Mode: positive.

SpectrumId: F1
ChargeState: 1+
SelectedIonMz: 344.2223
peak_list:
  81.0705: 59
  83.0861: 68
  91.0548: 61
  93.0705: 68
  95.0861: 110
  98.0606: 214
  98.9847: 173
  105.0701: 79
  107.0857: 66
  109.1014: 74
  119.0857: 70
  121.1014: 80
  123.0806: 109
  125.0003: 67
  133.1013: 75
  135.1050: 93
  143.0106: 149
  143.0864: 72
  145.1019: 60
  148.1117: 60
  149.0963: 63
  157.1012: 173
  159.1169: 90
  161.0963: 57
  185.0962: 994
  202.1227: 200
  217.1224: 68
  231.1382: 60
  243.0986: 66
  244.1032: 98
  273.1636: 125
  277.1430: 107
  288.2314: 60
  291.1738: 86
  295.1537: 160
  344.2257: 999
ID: Assigned ions: 202.1227 C13H16NO+, 185.0962 C13H13O+, 157.1012 C12H13+, 123.0806 C8H11O+, 98.0606 C5H8NO+, 95.0861 C7H11+. The ion is C21H30NO3+. RT = 8.2 min

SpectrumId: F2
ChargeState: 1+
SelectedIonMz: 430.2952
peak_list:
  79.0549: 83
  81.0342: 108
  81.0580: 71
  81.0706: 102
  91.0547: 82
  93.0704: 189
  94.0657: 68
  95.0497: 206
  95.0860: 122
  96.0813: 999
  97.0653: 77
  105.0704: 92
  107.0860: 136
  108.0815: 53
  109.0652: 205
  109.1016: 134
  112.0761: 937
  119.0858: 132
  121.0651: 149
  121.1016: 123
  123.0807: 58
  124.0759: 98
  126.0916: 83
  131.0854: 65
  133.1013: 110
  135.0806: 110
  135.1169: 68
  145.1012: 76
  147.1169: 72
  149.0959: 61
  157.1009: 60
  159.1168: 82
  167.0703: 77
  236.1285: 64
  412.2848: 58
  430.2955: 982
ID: Main product ions: 112.0761 C6H10NO+, 109.0652 C7H9O+, 96.0813 C6H10N+, 95.0497 C6H7O+. The ion is C26H40NO4+. RT = 8.2 min

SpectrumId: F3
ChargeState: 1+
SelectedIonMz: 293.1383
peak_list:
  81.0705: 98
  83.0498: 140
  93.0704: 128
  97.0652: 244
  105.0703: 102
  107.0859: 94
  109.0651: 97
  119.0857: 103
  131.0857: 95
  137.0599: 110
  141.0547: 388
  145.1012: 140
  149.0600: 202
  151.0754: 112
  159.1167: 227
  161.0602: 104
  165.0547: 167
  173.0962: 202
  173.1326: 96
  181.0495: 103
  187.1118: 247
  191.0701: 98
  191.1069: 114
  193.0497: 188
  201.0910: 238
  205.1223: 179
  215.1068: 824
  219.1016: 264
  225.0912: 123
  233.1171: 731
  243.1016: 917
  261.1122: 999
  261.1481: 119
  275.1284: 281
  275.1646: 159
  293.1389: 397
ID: The ion is C16H21O5+. RT = 8.2 min

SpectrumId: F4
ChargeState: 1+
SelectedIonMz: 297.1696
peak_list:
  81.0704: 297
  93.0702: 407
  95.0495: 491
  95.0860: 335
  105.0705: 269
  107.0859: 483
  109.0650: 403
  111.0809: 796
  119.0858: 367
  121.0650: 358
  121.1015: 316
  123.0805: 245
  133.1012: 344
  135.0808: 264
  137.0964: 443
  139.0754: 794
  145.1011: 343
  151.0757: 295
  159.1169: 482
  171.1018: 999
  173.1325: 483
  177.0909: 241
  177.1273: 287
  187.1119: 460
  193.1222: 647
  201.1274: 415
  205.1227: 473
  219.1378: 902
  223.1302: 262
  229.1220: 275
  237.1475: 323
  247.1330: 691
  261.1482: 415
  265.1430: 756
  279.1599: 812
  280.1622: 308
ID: Assigned ions: 279.1599 C16H23O4+, 219.1378 C14H19O2+, 171.1018 C9H15O3+, 111.0809 C7H11O+. The ion is C16H25O5+. RT = 8.2 min

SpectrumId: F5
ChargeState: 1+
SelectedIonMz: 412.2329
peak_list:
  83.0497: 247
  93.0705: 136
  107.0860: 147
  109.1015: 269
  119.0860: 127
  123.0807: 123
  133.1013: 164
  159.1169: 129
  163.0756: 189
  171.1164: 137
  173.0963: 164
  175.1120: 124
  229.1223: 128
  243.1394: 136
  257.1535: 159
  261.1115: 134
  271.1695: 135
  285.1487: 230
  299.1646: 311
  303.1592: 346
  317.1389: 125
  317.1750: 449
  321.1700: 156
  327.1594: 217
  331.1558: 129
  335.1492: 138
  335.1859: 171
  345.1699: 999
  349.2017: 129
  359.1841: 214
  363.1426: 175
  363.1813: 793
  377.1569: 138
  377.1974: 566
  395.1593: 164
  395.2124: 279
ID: Fragment formulas: 377.1974 C21H29O6+, 363.1813 C20H27O6+, 345.1699 C20H25O5+. C21H34NO7+; most likely C21H30O7 as [M+NH4]+. No structure assigned. RT = 8.2 min

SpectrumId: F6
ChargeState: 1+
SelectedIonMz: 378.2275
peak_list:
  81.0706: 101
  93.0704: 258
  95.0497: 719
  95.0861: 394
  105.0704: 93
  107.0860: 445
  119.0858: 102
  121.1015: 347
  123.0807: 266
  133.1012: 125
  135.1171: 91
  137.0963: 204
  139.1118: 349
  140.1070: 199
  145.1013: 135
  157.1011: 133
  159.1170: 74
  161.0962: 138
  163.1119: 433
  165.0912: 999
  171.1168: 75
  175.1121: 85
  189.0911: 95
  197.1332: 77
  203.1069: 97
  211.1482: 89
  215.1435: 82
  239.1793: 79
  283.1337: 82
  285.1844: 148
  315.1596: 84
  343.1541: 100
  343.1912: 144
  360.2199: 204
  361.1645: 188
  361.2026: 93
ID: Fragment formulas: 165.0912 C10H13O2+, 163.1119 C11H15O+, 139.1118 C9H15O+, 107.0860 C8H11+, 95.0861 C7H11+, 95.0497 C6H7O+. The ion is C21H32NO5+. RT = 8.2 min

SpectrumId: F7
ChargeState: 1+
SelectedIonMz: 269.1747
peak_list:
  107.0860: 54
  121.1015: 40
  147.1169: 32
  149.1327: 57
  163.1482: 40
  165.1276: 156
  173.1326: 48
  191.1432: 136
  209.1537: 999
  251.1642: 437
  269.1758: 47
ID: Fragments: 251.1642 C15H23O3+, 209.1537 C13H21O2+, 191.1432 C13H19O+, 165.1276 C11H17O+, 149.1327 C11H17+, 107.0860 C8H11+. C15H25O4+; most likely C15H24O4 as [M+H]+. No structure assigned. RT = 8.2 min

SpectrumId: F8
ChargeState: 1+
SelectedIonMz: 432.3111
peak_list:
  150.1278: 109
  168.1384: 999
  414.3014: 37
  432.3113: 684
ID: Main product ions: 168.1384 C10H18NO+, 150.1278 C10H16N+. The ion is C26H42NO4+. RT = 8.2 min

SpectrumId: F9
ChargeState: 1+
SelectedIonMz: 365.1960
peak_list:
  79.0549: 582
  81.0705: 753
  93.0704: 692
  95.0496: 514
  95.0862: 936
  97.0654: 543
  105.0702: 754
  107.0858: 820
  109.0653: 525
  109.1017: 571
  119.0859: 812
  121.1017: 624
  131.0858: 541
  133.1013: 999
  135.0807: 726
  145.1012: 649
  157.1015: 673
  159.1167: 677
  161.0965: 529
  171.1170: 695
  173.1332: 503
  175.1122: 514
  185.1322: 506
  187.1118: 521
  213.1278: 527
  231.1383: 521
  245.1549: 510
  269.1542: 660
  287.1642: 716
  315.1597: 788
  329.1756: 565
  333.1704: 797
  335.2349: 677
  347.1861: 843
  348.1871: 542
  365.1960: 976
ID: Main product ions: 347.1861 C20H27O5+, 107.0858 C8H11+, 95.0862 C7H11+. The ion is C20H29O6+. RT = 8.3 min

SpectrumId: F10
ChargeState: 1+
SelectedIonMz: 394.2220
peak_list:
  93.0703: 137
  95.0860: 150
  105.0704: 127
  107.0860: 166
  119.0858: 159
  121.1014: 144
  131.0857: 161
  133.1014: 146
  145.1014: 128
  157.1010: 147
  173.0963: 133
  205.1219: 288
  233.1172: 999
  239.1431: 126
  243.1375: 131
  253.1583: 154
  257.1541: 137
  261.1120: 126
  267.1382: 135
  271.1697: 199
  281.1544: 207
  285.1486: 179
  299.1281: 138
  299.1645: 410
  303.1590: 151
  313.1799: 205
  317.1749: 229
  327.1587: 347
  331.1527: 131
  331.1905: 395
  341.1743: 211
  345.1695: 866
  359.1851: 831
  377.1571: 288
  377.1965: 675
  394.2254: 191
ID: Assigned ions: 377.1965 C21H29O6+, 299.1645 C19H23O3+, 233.1172 C14H17O3+. C21H32NO6+; most likely C21H28O6 as [M+NH4]+. No structure assigned. RT = 8.3 min

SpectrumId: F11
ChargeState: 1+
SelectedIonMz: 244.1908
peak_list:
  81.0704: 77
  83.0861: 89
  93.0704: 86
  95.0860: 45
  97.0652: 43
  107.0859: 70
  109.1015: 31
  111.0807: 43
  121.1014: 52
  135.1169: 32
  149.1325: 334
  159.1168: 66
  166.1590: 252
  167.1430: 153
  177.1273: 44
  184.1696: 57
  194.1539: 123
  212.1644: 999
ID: C13H26NO3+; most likely C13H25NO3 as [M+H]+. No structure assigned. Class: Fatty Acyls. RT = 8.3 min

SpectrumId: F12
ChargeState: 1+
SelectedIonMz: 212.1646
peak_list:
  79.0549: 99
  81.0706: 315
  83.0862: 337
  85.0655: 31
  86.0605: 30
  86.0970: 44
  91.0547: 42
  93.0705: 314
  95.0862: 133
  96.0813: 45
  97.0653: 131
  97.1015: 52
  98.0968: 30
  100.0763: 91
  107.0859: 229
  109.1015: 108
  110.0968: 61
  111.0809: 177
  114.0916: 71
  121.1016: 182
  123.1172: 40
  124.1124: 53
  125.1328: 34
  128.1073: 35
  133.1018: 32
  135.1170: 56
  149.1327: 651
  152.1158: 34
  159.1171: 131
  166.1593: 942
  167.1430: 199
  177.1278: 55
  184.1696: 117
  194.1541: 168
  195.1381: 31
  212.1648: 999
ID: Fragments: 166.1593 C11H20N+, 149.1327 C11H17+. The ion is C12H22NO2+. RT = 8.3 min

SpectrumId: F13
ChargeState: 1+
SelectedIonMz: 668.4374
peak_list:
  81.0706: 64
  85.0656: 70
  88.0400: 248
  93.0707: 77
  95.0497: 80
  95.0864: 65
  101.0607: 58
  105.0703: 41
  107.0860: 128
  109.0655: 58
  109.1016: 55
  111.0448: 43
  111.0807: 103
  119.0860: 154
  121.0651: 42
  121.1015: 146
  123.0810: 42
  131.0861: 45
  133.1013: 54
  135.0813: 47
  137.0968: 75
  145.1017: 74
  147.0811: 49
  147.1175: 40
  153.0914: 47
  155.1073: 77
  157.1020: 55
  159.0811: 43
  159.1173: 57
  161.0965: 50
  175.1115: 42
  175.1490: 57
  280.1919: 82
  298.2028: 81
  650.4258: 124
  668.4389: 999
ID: Assigned ions: 119.0860 C9H11+, 107.0860 C8H11+, 88.0400 C3H6NO2+. The ion is C36H62NO10+. RT = 8.3 min

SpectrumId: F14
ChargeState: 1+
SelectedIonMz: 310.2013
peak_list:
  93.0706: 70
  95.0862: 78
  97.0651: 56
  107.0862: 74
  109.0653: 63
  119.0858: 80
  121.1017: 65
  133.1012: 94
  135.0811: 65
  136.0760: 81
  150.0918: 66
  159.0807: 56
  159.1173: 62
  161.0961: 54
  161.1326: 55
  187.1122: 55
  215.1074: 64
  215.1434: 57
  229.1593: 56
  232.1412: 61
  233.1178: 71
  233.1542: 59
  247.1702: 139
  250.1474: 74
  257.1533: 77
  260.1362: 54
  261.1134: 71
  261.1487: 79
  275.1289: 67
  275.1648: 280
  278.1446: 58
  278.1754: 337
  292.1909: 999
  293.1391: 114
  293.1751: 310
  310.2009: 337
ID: Main product ions: 293.1751 C17H25O4+, 292.1909 C17H26NO3+, 278.1754 C16H24NO3+, 275.1648 C17H23O3+. The ion is C17H28NO4+. RT = 8.3 min

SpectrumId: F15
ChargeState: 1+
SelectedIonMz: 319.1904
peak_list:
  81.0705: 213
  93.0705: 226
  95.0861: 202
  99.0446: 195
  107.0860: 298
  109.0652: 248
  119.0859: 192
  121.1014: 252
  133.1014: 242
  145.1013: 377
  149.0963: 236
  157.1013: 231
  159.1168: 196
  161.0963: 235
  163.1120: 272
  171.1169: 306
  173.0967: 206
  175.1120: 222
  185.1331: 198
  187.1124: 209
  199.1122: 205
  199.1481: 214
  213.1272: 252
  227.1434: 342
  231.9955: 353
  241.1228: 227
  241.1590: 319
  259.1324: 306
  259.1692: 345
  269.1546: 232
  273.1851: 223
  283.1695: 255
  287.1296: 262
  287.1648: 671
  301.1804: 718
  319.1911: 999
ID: Fragments: 301.1804 C19H25O3+, 287.1648 C18H23O3+, 241.1590 C17H21O+, 227.1434 C16H19O+, 171.1169 C13H15+, 107.0860 C8H11+. The ion is C19H27O4+. RT = 8.3 min

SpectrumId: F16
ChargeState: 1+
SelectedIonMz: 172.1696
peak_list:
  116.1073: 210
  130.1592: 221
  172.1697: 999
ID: C10H22NO+; most likely C10H21NO as [M+H]+. No structure assigned. Class: Carboxylic acids and derivatives. RT = 8.4 min.
Chance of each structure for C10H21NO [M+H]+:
N,N-Dibutylacetamide, CCCCN(CCCC)C(C)=O 0.17
something else 0.83

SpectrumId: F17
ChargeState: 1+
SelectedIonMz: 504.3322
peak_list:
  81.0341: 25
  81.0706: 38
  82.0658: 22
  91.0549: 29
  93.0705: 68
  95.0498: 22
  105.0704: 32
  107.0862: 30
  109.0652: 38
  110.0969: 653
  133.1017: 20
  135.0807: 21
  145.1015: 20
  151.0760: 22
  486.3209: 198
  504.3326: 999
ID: The ion is C29H46NO6+. RT = 8.4 min

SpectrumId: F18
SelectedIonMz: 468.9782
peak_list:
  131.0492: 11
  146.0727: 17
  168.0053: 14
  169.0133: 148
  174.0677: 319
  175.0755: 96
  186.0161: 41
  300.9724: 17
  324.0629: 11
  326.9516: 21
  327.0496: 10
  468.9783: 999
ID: Unknown. RT = 8.4 min

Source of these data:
Source given for the study: environmental samples
Mass spectrometer: Q Exactive
Sample: setting: California Current Ecosystem, open ocean; extract: solid-phase extraction, PPL cartridge; material: seawater dissolved organic matter
Data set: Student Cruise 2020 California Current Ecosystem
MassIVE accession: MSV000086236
